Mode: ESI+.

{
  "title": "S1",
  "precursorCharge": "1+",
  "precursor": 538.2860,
  "peak_list": [[69.0343, 201, "C4H5O+"], [70.0660, 361], [84.0814, 253], [86.0971, 219], [107.0860, 173, "C8H11+"], [119.0858, 224, "C9H11+"], [131.0857, 210, "C10H11+"], [133.1014, 182, "C10H13+"], [136.0759, 213], [145.1010, 177, "C11H13+"], [173.1326, 681, "C13H17+"], [175.1482, 314, "C13H19+"], [191.1431, 1000, "C13H19O+"], [209.1540, 230, "C13H21O2+"]]
}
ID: Composition C24H44NO12+; not identified further. (p = 1.00). CE 27.5.

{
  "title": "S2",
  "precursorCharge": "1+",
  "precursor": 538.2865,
  "peak_list": [[69.0343, 233, "C4H5O+"], [70.0660, 463], [84.0814, 307], [85.0292, 144, "C4H5O2+"], [86.0970, 352], [119.0859, 255, "C9H11+"], [131.0856, 214, "C10H11+"], [133.1014, 194, "C10H13+"], [136.0759, 241], [145.1014, 151, "C11H13+"], [173.1326, 691, "C13H17+"], [175.1481, 269, "C13H19+"], [191.1431, 1000, "C13H19O+"], [209.1536, 218, "C13H21O2+"]]
}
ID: Composition C24H44NO12+; not identified further. (p = 1.00). CE 27.5.

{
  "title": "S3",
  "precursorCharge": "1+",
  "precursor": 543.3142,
  "peak_list": [[69.0707, 52, "C5H9+"], [70.0660, 1000, "C4H8N+"], [72.0816, 302, "C4H10N+"], [84.0815, 123, "C5H10N+"], [86.0971, 625, "C5H12N+"], [87.0558, 55, "C3H7N2O+"], [141.1024, 184, "C7H13N2O+"], [155.1180, 204, "C8H15N2O+"], [183.1130, 143, "C9H15N2O2+"], [200.1395, 647, "C9H18N3O2+"], [217.1185, 839, "C9H17N2O4+"], [228.1345, 498, "C10H18N3O3+"], [316.1870, 78, "C14H26N3O5+"], [327.2028, 330]]
}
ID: C24H43N6O8+; most likely C24H42N6O8 as [M+H]+. No structure assigned. (p = 0.96). CE 27.5.
Structure candidates for C24H42N6O8 [M+H]+, most likely first: CC(C)C(N)C(=O)NC(CCC(N)=O)C(=O)NC(C(=O)N1CCCC1C(=O)NC(C(=O)O)C(C)O)C(C)C (in silico) (0.10); not listed (0.90)

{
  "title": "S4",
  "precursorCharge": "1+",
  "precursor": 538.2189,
  "peak_list": [[96.0814, 233, "C6H10N+"], [108.0811, 159, "C7H10N+"], [110.0968, 376, "C7H12N+"], [120.0811, 268, "C8H10N+"], [138.0915, 498, "C8H12NO+"], [166.0864, 1000, "C9H12NO2+"], [172.0394, 383, "C10H6NO2+"], [190.0499, 178, "C10H8NO3+"], [265.0973, 265, "C16H13N2O2+"], [293.0921, 259, "C17H13N2O3+"], [325.1183, 257, "C18H17N2O4+"], [341.1133, 293, "C18H17N2O5+ loss of C10H15NO3"], [353.1129, 228], [506.1925, 851, "C27H28N3O7+ loss of CH4O"]]
}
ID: C28H32N3O8+; most likely C28H31N3O8 as [M+H]+. No structure assigned. (p = 0.94). CE 27.5.

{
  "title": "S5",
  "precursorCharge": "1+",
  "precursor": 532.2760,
  "peak_list": [[85.0291, 164, "C4H5O2+"], [99.0446, 105, "C5H7O2+"], [103.0395, 187, "C4H7O3+"], [105.0703, 101, "C8H9+"], [109.0652, 400, "C7H9O+"], [109.1016, 107, "C8H13+"], [127.0392, 180, "C6H7O3+"], [131.0858, 161, "C10H11+"], [133.1014, 529, "C10H13+"], [135.0807, 180, "C9H11O+"], [145.0497, 99, "C6H9O4+"], [173.1327, 340, "C13H17+"], [191.1432, 1000, "C13H19O+"], [209.1539, 363, "C13H21O2+"]]
}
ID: C25H42NO11+; most likely C25H38O11 as [M+NH4]+. No structure assigned. (p = 1.00). CE 27.5.

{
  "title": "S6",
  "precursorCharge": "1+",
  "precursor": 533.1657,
  "peak_list": [[57.0708, 55, "C4H9+"], [69.0343, 15], [70.0660, 16], [81.0342, 24], [85.0291, 15], [85.0654, 13], [97.0288, 19], [109.0288, 17], [121.0287, 43, "C7H5O2+"], [127.0392, 30], [153.0184, 36], [165.0185, 18], [229.1071, 40, "C11H17O5+"], [287.0550, 1000, "C15H11O6+"]]
}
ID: Composition C26H29O12+; not identified further. (p = 1.00). CE 27.5.

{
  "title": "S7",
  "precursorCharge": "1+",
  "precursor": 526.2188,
  "peak_list": [[70.0660, 75, "C4H8N+"], [107.0735, 98], [122.0967, 160, "C8H12N+"], [150.0914, 1000, "C9H12NO+"], [265.0975, 153, "C16H13N2O2+"], [281.0919, 90], [293.0919, 127], [295.1084, 127, "C17H15N2O3+"], [327.0976, 118, "C17H15N2O5+ loss of C10H17NO3"], [339.0975, 171], [359.1237, 89, "C18H19N2O6+ loss of C9H13NO2"], [448.1870, 179, "C25H26N3O5+ loss of C2H6O3"], [476.1820, 413, "C26H26N3O6+ loss of CH6O2"], [508.2090, 109, "C27H30N3O7+ loss of H2O"]]
}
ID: C27H32N3O8+; most likely C27H31N3O8 as [M+H]+. No structure assigned. (p = 0.97). CE 27.5.

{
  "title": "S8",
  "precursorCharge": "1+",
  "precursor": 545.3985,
  "peak_list": [[57.0708, 163, "C4H9+"], [71.0864, 148, "C5H11+"], [72.0452, 245, "C3H6NO+"], [78.0379, 166, "C2H8NS+"], [81.0707, 89, "C6H9+"], [85.1019, 91, "C6H13+"], [95.0861, 117, "C7H11+"], [102.0377, 263, "C4H8NS+"], [131.0638, 112, "C5H11N2S+"], [132.0480, 191, "C5H10NOS+"], [149.0744, 465, "C5H13N2OS+"], [338.3055, 349, "C21H40NO2+"], [415.3354, 1000, "C23H47N2O2S+ loss of C6H10O3"], [527.3878, 432, "C29H55N2O4S+ loss of H2O"]]
}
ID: C29H57N2O5S+; most likely C29H56N2O5S as [M+H]+. No structure assigned. (p = 0.95). CE 27.5.
Structure candidates for C29H56N2O5S [M+H]+, most likely first: CCCCCCCCCCCCCCCCCC(=O)SCCNC(=O)CCNC(=O)C(O)C(C)(C)CO (in silico) (0.21); not listed (0.79)

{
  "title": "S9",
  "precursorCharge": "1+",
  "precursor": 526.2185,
  "peak_list": [[107.0734, 93], [122.0967, 139, "C8H12N+"], [146.0602, 95, "C9H8NO+"], [150.0914, 1000, "C9H12NO+"], [265.0972, 143, "C16H13N2O2+"], [293.0919, 92], [295.1075, 104], [327.0974, 88], [339.0976, 149, "C18H15N2O5+ loss of C9H17NO3"], [359.1242, 76, "C18H19N2O6+ loss of C9H13NO2"], [371.1236, 80], [448.1872, 145, "C25H26N3O5+ loss of C2H6O3"], [476.1819, 430, "C26H26N3O6+ loss of CH6O2"], [508.2087, 132, "C27H30N3O7+ loss of H2O"]]
}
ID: C27H32N3O8+; most likely C27H31N3O8 as [M+H]+. No structure assigned. (p = 0.97). CE 27.5.

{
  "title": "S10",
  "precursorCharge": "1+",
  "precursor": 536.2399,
  "peak_list": [[150.0915, 204, "C9H12NO+"], [237.1024, 72, "C15H13N2O+"], [249.1025, 66, "C16H13N2O+"], [251.1184, 64, "C16H15N2O+"], [265.0974, 91, "C16H13N2O2+"], [279.1128, 105, "C17H15N2O2+"], [327.1341, 85, "C18H19N2O4+"], [335.1027, 96, "C19H15N2O4+"], [339.1340, 629, "C19H19N2O4+ loss of C10H15NO3"], [355.1289, 101, "C19H19N2O5+ loss of C10H15NO2"], [367.1290, 384, "C20H19N2O5+ loss of C9H15NO2"], [472.1870, 114, "C27H26N3O5+ loss of C2H8O2"], [504.2132, 1000, "C28H30N3O6+ loss of CH4O"], [536.2381, 91, "C29H34N3O7+ (precursor)"]]
}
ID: C29H34N3O7+; most likely C29H33N3O7 as [M+H]+. No structure assigned. Likely class: Tetrapyrroles and derivatives. (p = 0.93). CE 27.5.

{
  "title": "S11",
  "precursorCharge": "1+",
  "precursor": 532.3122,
  "peak_list": [[67.0551, 251, "C5H7+"], [81.0706, 307, "C6H9+"], [91.0548, 207, "C7H7+"], [93.0705, 308, "C7H9+"], [95.0861, 589, "C7H11+"], [98.0970, 201], [105.0704, 820, "C8H9+"], [107.0859, 284, "C8H11+"], [109.1016, 451, "C8H13+"], [119.0859, 1000, "C9H11+"], [133.1014, 351, "C10H13+"], [147.1170, 403, "C11H15+"], [161.1326, 577, "C12H17+"], [203.1796, 395, "C15H23+"]]
}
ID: Composition C26H46NO10+; not identified further. (p = 0.96). CE 27.5.

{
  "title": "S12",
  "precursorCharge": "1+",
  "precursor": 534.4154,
  "peak_list": [[81.0706, 188, "C6H9+"], [93.0705, 188, "C7H9+"], [95.0860, 276, "C7H11+"], [105.0704, 153, "C8H9+"], [107.0860, 274, "C8H11+"], [109.1015, 189, "C8H13+"], [119.0858, 180, "C9H11+"], [121.1015, 253, "C9H13+"], [133.1013, 168, "C10H13+"], [135.1171, 220, "C10H15+"], [191.1793, 226, "C14H23+"], [439.3580, 273, "C30H47O2+ loss of C2H9NO3"], [457.3689, 214, "C30H49O3+ loss of C2H7NO2"], [499.3787, 1000, "C32H51O4+ loss of H2O + NH3"]]
}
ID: C32H56NO5+; most likely C32H52O5 as [M+NH4]+. No structure assigned. (p = 0.97). CE 27.5.

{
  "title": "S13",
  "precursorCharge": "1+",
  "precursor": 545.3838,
  "peak_list": [[55.0551, 214, "C4H7+"], [67.0551, 525, "C5H7+"], [79.0549, 333, "C6H7+"], [81.0342, 249, "C5H5O+"], [81.0706, 442, "C6H9+"], [91.0548, 298, "C7H7+"], [93.0704, 338, "C7H9+"], [95.0861, 305, "C7H11+"], [105.0703, 249, "C8H9+"], [107.0860, 207, "C8H11+"], [119.0858, 211, "C9H11+"], [131.0858, 184, "C10H11+"], [527.3735, 456, "C33H51O5+ loss of H2O"], [545.3835, 1000, "C33H53O6+ (precursor)"]]
}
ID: Composition C33H53O6+; not identified further. (p = 0.94). CE 27.5.

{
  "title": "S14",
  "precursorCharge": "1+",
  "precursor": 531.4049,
  "peak_list": [[55.0551, 185, "C4H7+"], [67.0551, 712, "C5H7+"], [69.0707, 183, "C5H9+"], [79.0550, 317, "C6H7+"], [81.0706, 758, "C6H9+"], [83.0863, 115, "C6H11+"], [91.0549, 237, "C7H7+"], [93.0705, 375, "C7H9+"], [95.0861, 413, "C7H11+"], [105.0704, 129, "C8H9+"], [107.0861, 188, "C8H11+"], [121.1015, 122, "C9H13+"], [149.1328, 142, "C11H17+"], [531.4048, 1000, "C33H55O5+ (precursor)"]]
}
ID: Composition C33H55O5+; not identified further. (p = 0.99). CE 27.5.

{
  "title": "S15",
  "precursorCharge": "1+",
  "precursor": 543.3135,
  "peak_list": [[69.0707, 73, "C5H9+"], [70.0659, 809, "C4H8N+"], [84.0814, 154, "C5H10N+"], [86.0971, 1000, "C5H12N+"], [87.0558, 73, "C3H7N2O+"], [129.1024, 134, "C6H13N2O+"], [141.1023, 190, "C7H13N2O+"], [155.1179, 225, "C8H15N2O+"], [183.1129, 150, "C9H15N2O2+"], [200.1394, 816, "C9H18N3O2+"], [203.1027, 652, "C8H15N2O4+"], [228.1344, 675, "C10H18N3O3+"], [316.1865, 70], [341.2184, 330]]
}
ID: C24H43N6O8+; most likely C24H42N6O8 as [M+H]+. No structure assigned. (p = 0.99). CE 27.5.

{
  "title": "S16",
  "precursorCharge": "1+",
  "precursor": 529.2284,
  "peak_list": [[85.0291, 245, "C4H5O2+"], [93.0705, 217, "C7H9+"], [99.0446, 153, "C5H7O2+"], [103.0395, 233, "C4H7O3+"], [121.0651, 343, "C8H9O+"], [127.0392, 338, "C6H7O3+"], [145.0497, 176, "C6H9O4+"], [149.0599, 648, "C9H9O2+"], [159.1170, 169, "C12H15+"], [163.0605, 135, "C6H11O5+"], [163.1118, 127, "C11H15O+"], [177.1277, 158, "C12H17O+"], [205.1225, 700, "C13H17O2+"], [223.1330, 1000, "C13H19O3+"]]
}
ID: C25H37O12+; most likely C25H36O12 as [M+H]+. No structure assigned. Likely class: Saccharolipids. (p = 0.96). CE 27.5.

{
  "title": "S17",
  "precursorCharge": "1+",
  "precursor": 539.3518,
  "peak_list": [[67.0551, 184, "C5H7+"], [72.0452, 271, "C3H6NO+"], [78.0380, 238, "C2H8NS+"], [79.0551, 141, "C6H7+"], [81.0706, 159, "C6H9+"], [93.0705, 201, "C7H9+"], [95.0861, 138, "C7H11+"], [102.0378, 330, "C4H8NS+"], [131.0640, 143, "C5H11N2S+"], [132.0480, 213, "C5H10NOS+"], [149.0745, 607, "C5H13N2OS+"], [332.2588, 200, "C21H34NO2+"], [409.2888, 1000, "C23H41N2O2S+ loss of C6H10O3"], [521.3413, 499, "C29H49N2O4S+ loss of H2O"]]
}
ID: C29H51N2O5S+; most likely C29H50N2O5S as [M+H]+. No structure assigned. (p = 0.99). CE 27.5.

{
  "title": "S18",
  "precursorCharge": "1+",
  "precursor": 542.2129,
  "peak_list": [[70.0660, 464, "C4H8N+"], [84.0815, 237, "C5H10N+"], [96.0814, 266, "C6H10N+"], [110.0969, 503, "C7H12N+"], [120.0812, 385, "C8H10N+"], [138.0914, 564, "C8H12NO+"], [166.0865, 1000, "C9H12NO2+"], [265.0973, 280, "C16H13N2O2+"], [281.0926, 219, "C16H13N2O3+"], [339.0984, 237, "C18H15N2O5+"], [359.1240, 357, "C18H19N2O6+ loss of C9H13NO3"], [464.1818, 392, "C25H26N3O6+ loss of C2H6O3"], [492.1766, 795, "C26H26N3O7+ loss of CH6O2"], [524.2043, 259, "C27H30N3O8+ loss of H2O"]]
}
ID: C27H32N3O9+; most likely C27H31N3O9 as [M+H]+. No structure assigned. (p = 0.94). CE 27.5.

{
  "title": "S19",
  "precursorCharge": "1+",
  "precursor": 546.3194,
  "peak_list": [[67.0551, 127, "C5H7+"], [69.0707, 86, "C5H9+"], [81.0706, 159, "C6H9+"], [93.0705, 91, "C7H9+"], [95.0862, 140, "C7H11+"], [105.0704, 95, "C8H9+"], [107.0860, 91, "C8H11+"], [119.0859, 108, "C9H11+"], [123.0807, 148, "C8H11O+"], [133.1015, 91, "C10H13+"], [135.0808, 85, "C9H11O+"], [179.1432, 249, "C12H19O+"], [331.2636, 109, "C22H35O2+"], [405.3002, 1000, "C25H41O4+ loss of C2H8NO4P"]]
}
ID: Composition C27H49NO8P+; not identified further. (p = 0.96). CE 27.5.

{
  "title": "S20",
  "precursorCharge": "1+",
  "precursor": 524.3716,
  "peak_list": [[60.0817, 59, "C3H10N+"], [71.0738, 22], [86.0971, 268, "C5H12N+"], [98.9847, 27], [104.1075, 27], [125.0002, 180, "C2H6O4P+"], [184.0735, 1000, "C5H15NO4P+"], [506.3598, 13], [524.3714, 40, "C26H55NO7P+ (precursor)"]]
}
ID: [M+H]+ of LPC 18:0, C26H54NO7P (rule-based lipid annotation). CE 27.5.

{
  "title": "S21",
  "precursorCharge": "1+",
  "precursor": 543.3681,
  "peak_list": [[67.0551, 374, "C5H7+"], [79.0549, 453, "C6H7+"], [81.0706, 365, "C6H9+"], [91.0548, 231, "C7H7+"], [93.0704, 564, "C7H9+"], [95.0861, 443, "C7H11+"], [105.0703, 177, "C8H9+"], [107.0860, 364, "C8H11+"], [121.1015, 214, "C9H13+"], [135.1169, 468, "C10H15+"], [145.1012, 307, "C11H13+"], [163.1118, 512, "C11H15O+"], [227.1278, 1000, "C12H19O4+"], [543.3682, 869, "C33H51O6+ (precursor)"]]
}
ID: Composition C33H51O6+; not identified further. (p = 0.94). CE 27.5.

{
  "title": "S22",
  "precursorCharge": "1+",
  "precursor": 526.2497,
  "peak_list": [[81.0342, 252, "C5H5O+"], [93.0705, 339, "C7H9+"], [105.0703, 279, "C8H9+"], [107.0860, 400, "C8H11+"], [109.0288, 307, "C6H5O2+"], [121.1014, 384, "C9H13+"], [127.0393, 327, "C6H7O3+"], [145.1013, 328, "C11H13+"], [163.1118, 848, "C11H15O+"], [191.1067, 541, "C12H15O2+"], [209.1174, 554, "C12H17O3+"], [227.1279, 1000, "C12H19O4+"], [353.1596, 563], [371.1701, 297]]
}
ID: Tentative composition C22H40NO13+. (p = 0.78). CE 27.5.

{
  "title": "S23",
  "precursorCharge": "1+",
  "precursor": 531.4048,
  "peak_list": [[55.0551, 142, "C4H7+"], [67.0551, 677, "C5H7+"], [69.0707, 185, "C5H9+"], [79.0550, 276, "C6H7+"], [81.0706, 738, "C6H9+"], [83.0863, 117, "C6H11+"], [91.0549, 206, "C7H7+"], [93.0705, 397, "C7H9+"], [95.0861, 405, "C7H11+"], [105.0704, 116, "C8H9+"], [107.0861, 224, "C8H11+"], [121.1016, 123, "C9H13+"], [149.1327, 136, "C11H17+"], [531.4047, 1000, "C33H55O5+ (precursor)"]]
}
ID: Composition C33H55O5+; not identified further. (p = 0.99). CE 27.5.

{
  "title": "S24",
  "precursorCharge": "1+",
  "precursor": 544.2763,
  "peak_list": [[70.0660, 349], [81.0342, 343, "C5H5O+"], [93.0705, 437, "C7H9+"], [105.0704, 340, "C8H9+"], [107.0860, 466, "C8H11+"], [121.1016, 441, "C9H13+"], [127.0393, 409, "C6H7O3+"], [145.1013, 342, "C11H13+"], [163.1119, 911, "C11H15O+"], [191.1068, 543, "C12H15O2+"], [209.1174, 572, "C12H17O3+"], [227.1280, 1000, "C12H19O4+"], [353.1595, 494, "C18H25O7+ loss of C8H17NO4"], [371.1703, 367, "C18H27O8+ loss of C8H15NO3"]]
}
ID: Composition C26H42NO11+; not identified further. (p = 0.99). CE 27.5.

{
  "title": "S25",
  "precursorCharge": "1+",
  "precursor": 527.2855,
  "peak_list": [[55.0552, 301, "C4H7+"], [67.0551, 372, "C5H7+"], [69.0343, 241, "C4H5O+"], [69.0707, 260, "C5H9+"], [79.0550, 272, "C6H7+"], [81.0342, 302, "C5H5O+"], [81.0706, 311, "C6H9+"], [85.0291, 241, "C4H5O2+"], [91.0549, 207, "C7H7+"], [93.0705, 239, "C7H9+"], [97.0290, 231, "C5H5O2+"], [291.1955, 1000, "C18H27O3+"], [365.2322, 306], [527.2835, 273, "C27H43O10+ (precursor)"]]
}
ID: Composition C27H43O10+; not identified further. (p = 0.93). CE 27.5.

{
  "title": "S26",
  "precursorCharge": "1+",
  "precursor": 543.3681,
  "peak_list": [[67.0551, 353, "C5H7+"], [79.0549, 403, "C6H7+"], [81.0706, 332, "C6H9+"], [91.0548, 234, "C7H7+"], [93.0704, 478, "C7H9+"], [95.0861, 368, "C7H11+"], [105.0703, 173, "C8H9+"], [107.0859, 285, "C8H11+"], [119.0858, 158, "C9H11+"], [135.1170, 355, "C10H15+"], [145.1012, 245, "C11H13+"], [163.1118, 376, "C11H15O+"], [227.1278, 754, "C12H19O4+"], [543.3682, 1000, "C33H51O6+ (precursor)"]]
}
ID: Composition C33H51O6+; not identified further. (p = 0.94). CE 27.5.

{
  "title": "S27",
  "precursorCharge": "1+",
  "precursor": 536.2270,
  "peak_list": [[58.9959, 146, "C2H3S+"], [76.0223, 839, "C2H6NS+"], [81.0343, 215, "C5H5O+"], [84.0451, 224, "C4H6NO+"], [116.0169, 220, "C4H6NOS+"], [130.0502, 159, "C5H8NO3+"], [144.0115, 125, "C5H6NO2S+"], [162.0222, 407, "C5H8NO3S+"], [177.0331, 120], [179.0487, 847, "C5H11N2O3S+"], [193.1227, 180, "C12H17O2+"], [211.1331, 325, "C12H19O3+"], [233.0593, 206, "C8H13N2O4S+"], [308.0914, 1000, "C10H18N3O6S+"]]
}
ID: C22H38N3O10S+; most likely C22H37N3O10S as [M+H]+. No structure assigned. Likely class: Carboxylic acids and derivatives. (p = 0.98). CE 27.5.

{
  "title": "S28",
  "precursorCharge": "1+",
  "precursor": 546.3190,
  "peak_list": [[67.0551, 102, "C5H7+"], [69.0707, 75, "C5H9+"], [81.0706, 135, "C6H9+"], [93.0705, 83, "C7H9+"], [95.0861, 99, "C7H11+"], [105.0704, 72, "C8H9+"], [107.0860, 77, "C8H11+"], [119.0859, 100, "C9H11+"], [123.0807, 146, "C8H11O+"], [133.1014, 91, "C10H13+"], [135.0806, 70, "C9H11O+"], [179.1432, 191, "C12H19O+"], [331.2626, 118], [405.3000, 1000, "C25H41O4+ loss of C2H8NO4P"]]
}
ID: Composition C27H49NO8P+; not identified further. (p = 0.96). CE 27.5.

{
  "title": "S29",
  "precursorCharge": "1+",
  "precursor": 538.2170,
  "peak_list": [[96.0814, 204, "C6H10N+"], [110.0969, 396, "C7H12N+"], [120.0812, 249, "C8H10N+"], [138.0915, 478, "C8H12NO+"], [147.0444, 226, "C9H7O2+"], [166.0865, 1000, "C9H12NO2+"], [172.0395, 376, "C10H6NO2+"], [190.0499, 178, "C10H8NO3+"], [265.0971, 215, "C16H13N2O2+"], [293.0919, 223], [325.1187, 213, "C18H17N2O4+"], [341.1132, 298, "C18H17N2O5+ loss of C10H15NO3"], [353.1135, 256, "C19H17N2O5+ loss of C9H15NO3"], [506.1929, 861, "C27H28N3O7+ loss of CH4O"]]
}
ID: C28H32N3O8+; most likely C28H31N3O8 as [M+H]+. No structure assigned. (p = 0.92). CE 27.5.

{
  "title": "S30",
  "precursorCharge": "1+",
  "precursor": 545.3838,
  "peak_list": [[55.0551, 268, "C4H7+"], [67.0551, 581, "C5H7+"], [79.0550, 380, "C6H7+"], [81.0342, 262, "C5H5O+"], [81.0706, 542, "C6H9+"], [91.0549, 322, "C7H7+"], [93.0705, 425, "C7H9+"], [95.0861, 374, "C7H11+"], [105.0704, 302, "C8H9+"], [107.0861, 260, "C8H11+"], [109.1016, 252, "C8H13+"], [267.1595, 290, "C15H23O4+"], [527.3737, 590, "C33H51O5+ loss of H2O"], [545.3840, 1000, "C33H53O6+ (precursor)"]]
}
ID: Composition C33H53O6+; not identified further. (p = 0.94). CE 27.5.

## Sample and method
Organism listed for the study: Sedum alfredii
Acquired on: Q Exactive
Project: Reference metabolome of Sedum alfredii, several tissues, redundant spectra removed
